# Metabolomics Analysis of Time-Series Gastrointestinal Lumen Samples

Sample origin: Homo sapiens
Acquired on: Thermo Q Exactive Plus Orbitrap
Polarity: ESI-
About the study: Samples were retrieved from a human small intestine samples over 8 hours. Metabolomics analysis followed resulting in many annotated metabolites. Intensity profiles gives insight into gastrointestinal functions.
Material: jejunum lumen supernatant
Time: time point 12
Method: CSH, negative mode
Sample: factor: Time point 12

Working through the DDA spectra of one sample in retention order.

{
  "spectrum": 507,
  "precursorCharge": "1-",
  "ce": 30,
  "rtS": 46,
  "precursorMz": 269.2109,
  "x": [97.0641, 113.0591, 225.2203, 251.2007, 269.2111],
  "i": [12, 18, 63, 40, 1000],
  "ann": ["", "", "C15H29O- (CO2 lost)", "C16H27O2- (H2O lost)", "precursor"]
}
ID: Likely formula C16H30O3 ([M-H]-, ion C16H29O3-). Class: Fatty Acyls. Estimated probability 0.98.
Structure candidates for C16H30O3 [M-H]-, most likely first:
- 7-Keto palmitic acid, CCCCCCCCCC(=O)CCCCCC(=O)O: 0.42
- 4-keto palmitic acid, CCCCCCCCCCCCC(=O)CCC(=O)O: 0.05
- 9-Oxohexadecanoic acid, CCCCCCCC(=O)CCCCCCCC(=O)O: 0.03
- other: 0.50

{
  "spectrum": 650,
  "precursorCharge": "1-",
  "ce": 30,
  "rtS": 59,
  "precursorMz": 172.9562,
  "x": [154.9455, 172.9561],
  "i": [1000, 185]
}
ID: Ion formula C7H3Cl2O-; adduct and structure open. May be an in-source fragment. Estimated probability 0.92.

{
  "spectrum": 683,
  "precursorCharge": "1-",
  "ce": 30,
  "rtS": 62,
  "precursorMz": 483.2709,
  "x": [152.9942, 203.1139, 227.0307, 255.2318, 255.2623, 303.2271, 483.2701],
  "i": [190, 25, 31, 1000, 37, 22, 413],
  "ann": ["C3H6O5P-", "", "", "C16H31O2-", "", "", "precursor"]
}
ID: Fragments are those of a lysophosphatidylglycerol. Mass fits LPG 16:0, C22H45O9P, as [M-H]-.

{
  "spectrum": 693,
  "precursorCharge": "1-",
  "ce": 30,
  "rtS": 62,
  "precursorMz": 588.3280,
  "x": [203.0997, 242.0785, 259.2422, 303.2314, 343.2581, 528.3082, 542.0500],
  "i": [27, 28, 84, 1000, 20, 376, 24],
  "ann": ["", "", "C19H31-", "C20H31O2-", "", "C27H47NO7P- (C2H4O2 lost)", ""]
}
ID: LPC 20:4, C28H50NO7P, [M+HCOO]-; lysophosphatidylcholine by its class-specific fragments.

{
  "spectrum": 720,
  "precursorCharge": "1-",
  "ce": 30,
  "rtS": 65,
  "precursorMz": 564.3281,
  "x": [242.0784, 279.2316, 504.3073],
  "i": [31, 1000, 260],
  "ann": ["", "C18H31O2-", "C25H47NO7P- (C2H4O2 lost)"]
}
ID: Likely formula C26H50NO7P ([M+HCOO]-, ion C27H51NO9P-). Class: Glycerophospholipids. Estimated probability 1.00.
